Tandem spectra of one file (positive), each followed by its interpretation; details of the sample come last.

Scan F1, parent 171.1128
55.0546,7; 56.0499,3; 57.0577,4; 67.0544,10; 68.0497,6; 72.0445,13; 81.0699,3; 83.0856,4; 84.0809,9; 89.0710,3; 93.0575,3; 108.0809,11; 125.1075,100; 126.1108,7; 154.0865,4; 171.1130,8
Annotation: C8H15N2O2+; most likely C8H14N2O2 as [M+H]+. No structure assigned. Class: Carboxylic acids and derivatives. Eluted at 5.6 min.

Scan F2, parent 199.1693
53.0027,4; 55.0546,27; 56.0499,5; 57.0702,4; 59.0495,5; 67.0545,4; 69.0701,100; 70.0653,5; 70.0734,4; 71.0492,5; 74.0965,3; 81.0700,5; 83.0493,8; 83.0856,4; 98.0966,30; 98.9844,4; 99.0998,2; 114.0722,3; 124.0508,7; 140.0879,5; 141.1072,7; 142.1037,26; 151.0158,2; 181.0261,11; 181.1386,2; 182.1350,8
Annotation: C12H23O2+; most likely C12H22O2 as [M+H]+. No structure assigned. Eluted at 5.6 min.

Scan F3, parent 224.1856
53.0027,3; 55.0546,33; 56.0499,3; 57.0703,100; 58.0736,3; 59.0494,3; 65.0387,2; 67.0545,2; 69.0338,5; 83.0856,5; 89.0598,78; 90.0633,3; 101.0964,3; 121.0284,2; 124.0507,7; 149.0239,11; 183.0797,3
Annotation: Triethylene glycol monobutyl ether, CCCCOCCOCCOCCO; C10H22O4, [M+NH4]+. No standard was run. Class: Organooxygen compounds. Eluted at 5.6 min.
Chance of each structure for C10H22O4 [M+NH4]+: Triethylene glycol monobutyl ether, CCCCOCCOCCOCCO, p=97% | not listed, p=3%

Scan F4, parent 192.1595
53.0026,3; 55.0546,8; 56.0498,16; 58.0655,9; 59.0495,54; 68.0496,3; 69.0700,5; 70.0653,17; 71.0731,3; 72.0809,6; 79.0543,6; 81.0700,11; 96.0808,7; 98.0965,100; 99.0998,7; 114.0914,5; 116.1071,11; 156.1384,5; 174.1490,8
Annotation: Putatively Triisopropanolamine (C9H21NO3, [M+H]+): CC(O)CN(CC(C)O)CC(C)O. Eluted at 5.7 min.

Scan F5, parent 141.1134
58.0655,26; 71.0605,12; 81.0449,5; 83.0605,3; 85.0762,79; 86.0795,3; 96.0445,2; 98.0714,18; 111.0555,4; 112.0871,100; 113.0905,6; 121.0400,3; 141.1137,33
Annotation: Putatively Methenamine (C6H12N4, [M+H]+): C1N2CN3CN(C2)CN1C3. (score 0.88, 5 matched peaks). Eluted at 5.7 min.

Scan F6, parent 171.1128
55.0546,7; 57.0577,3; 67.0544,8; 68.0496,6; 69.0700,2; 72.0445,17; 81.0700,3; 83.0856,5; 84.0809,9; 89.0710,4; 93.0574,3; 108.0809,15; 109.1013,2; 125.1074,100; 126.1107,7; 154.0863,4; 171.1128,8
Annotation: C8H15N2O2+; most likely C8H14N2O2 as [M+H]+. No structure assigned. Eluted at 5.8 min.

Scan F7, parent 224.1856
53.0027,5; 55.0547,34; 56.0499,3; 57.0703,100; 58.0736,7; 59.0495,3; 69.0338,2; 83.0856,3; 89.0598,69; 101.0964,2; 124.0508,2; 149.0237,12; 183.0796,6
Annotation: Triethylene glycol monobutyl ether, CCCCOCCOCCOCCO; C10H22O4, [M+NH4]+. No standard was run. Eluted at 5.8 min.
Chance of each structure for C10H22O4 [M+NH4]+: Triethylene glycol monobutyl ether, CCCCOCCOCCOCCO, p=98% | not listed, p=2%

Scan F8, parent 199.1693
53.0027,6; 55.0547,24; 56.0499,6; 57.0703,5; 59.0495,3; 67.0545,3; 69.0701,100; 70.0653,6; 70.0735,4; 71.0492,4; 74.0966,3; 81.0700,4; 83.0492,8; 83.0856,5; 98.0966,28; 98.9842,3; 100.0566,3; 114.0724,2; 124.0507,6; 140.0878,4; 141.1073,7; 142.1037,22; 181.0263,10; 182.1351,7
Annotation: C12H23O2+; most likely C12H22O2 as [M+H]+. No structure assigned. Eluted at 5.8 min.

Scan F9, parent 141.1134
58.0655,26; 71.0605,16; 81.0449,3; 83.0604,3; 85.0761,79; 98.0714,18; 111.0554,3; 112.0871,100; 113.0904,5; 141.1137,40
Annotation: Methenamine, C6H12N4, [M+H]+, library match (level 2). SMILES C1N2CN3CN1CN(C2)C3. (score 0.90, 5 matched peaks). Eluted at 5.9 min.

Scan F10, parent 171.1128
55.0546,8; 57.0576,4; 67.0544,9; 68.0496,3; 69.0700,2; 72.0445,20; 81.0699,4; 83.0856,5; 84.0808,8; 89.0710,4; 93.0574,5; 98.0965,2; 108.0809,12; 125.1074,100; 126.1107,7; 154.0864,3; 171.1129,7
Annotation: C8H15N2O2+; most likely C8H14N2O2 as [M+H]+. No structure assigned. Eluted at 5.9 min.

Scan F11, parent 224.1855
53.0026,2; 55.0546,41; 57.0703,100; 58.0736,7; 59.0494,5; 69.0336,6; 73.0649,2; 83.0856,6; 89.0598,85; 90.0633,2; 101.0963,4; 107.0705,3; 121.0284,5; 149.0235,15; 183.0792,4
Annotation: Triethylene glycol monobutyl ether, CCCCOCCOCCOCCO; C10H22O4, [M+NH4]+. No standard was run. Eluted at 5.9 min.
Chance of each structure for C10H22O4 [M+NH4]+: Triethylene glycol monobutyl ether, CCCCOCCOCCOCCO, p=98% | not listed, p=2%

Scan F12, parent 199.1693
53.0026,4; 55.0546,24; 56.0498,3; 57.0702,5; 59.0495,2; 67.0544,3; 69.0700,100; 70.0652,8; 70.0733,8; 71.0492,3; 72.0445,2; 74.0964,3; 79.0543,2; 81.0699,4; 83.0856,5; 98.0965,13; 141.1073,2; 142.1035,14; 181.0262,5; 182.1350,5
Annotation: C12H23O2+; most likely C12H22O2 as [M+H]+. No structure assigned. Eluted at 6.0 min.

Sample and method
Species: Escherichia coli
Instrument: Exactive (Thermo Scientific)
Data set: MetaboLights MTBLS464 - GNPS Untargeted Metabolomics To Ascertain Antibiotic Modes of Action
Tags: Escherichia coli
